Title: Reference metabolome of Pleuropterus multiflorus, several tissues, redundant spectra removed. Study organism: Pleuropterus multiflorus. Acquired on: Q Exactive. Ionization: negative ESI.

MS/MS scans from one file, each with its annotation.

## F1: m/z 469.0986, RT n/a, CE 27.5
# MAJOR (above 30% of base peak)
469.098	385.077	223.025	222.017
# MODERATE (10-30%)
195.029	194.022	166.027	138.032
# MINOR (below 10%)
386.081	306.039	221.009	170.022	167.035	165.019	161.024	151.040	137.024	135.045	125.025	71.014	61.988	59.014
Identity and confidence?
Tentative composition C20H21O13-. Estimated probability 0.72.
Fragment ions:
- 138.032 = C7H6O3-•
- 166.027 = C8H6O4-•
- 167.035 = C8H7O4-
- 194.022 = C9H6O5-•
- 195.029 = C9H7O5-
- 222.017 = C10H6O6-•
- 223.025 = C10H7O6-
- 385.077 = C16H17O11- (C4H4O2 lost)
- 469.098 = C20H21O13- (precursor)

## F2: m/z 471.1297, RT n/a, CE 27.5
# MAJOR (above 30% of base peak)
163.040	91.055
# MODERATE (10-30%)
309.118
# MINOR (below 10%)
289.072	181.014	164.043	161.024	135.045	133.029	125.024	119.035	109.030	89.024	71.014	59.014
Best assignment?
Tentative composition C24H23O10-. Estimated probability 0.60.
Fragment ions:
- 59.014 = C2H3O2-
- 91.055 = C7H7-
- 133.029 = C8H5O2-
- 135.045 = C8H7O2-
- 161.024 = C9H5O3-
- 163.040 = C9H7O3-
- 289.072 = C15H13O6-

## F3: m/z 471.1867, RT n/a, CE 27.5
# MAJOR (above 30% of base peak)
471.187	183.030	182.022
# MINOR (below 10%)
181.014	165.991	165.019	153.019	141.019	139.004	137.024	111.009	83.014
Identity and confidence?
C22H31O11-; most likely C22H32O11 as [M-H]-. No structure assigned. Class: Saccharolipids. Estimated probability 0.97.
Fragment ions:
- 137.024 = C7H5O3-
- 153.019 = C7H5O4-
- 165.019 = C8H5O4-
- 181.014 = C8H5O5-
- 182.022 = C8H6O5-•
- 183.030 = C8H7O5-
- 471.187 = C22H31O11- (precursor)

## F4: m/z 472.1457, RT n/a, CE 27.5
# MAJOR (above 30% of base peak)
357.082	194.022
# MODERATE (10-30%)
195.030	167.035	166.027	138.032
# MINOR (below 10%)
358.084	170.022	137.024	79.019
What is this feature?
Formula C20H27NO12 ([M-H]-), rings plus double bonds: 8. No structure assigned.
Fragment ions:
- 138.032 = C7H6O3-•
- 166.027 = C8H6O4-•
- 167.035 = C8H7O4-
- 194.022 = C9H6O5-•
- 195.030 = C9H7O5-
- 357.082 = C15H17O10-

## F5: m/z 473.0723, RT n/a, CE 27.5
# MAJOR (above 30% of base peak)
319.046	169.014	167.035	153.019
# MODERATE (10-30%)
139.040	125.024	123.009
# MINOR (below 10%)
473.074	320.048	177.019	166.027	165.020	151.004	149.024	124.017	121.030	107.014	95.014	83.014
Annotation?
The ion is C22H17O12-. Estimated probability 1.00.
Fragment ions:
- 125.024 = C6H5O3-
- 139.040 = C7H7O3-
- 149.024 = C8H5O3-
- 153.019 = C7H5O4-
- 167.035 = C8H7O4-
- 169.014 = C7H5O5-
- 177.019 = C9H5O4-
- 319.046 = C15H11O8-
- 473.074 = C22H17O12- (precursor)
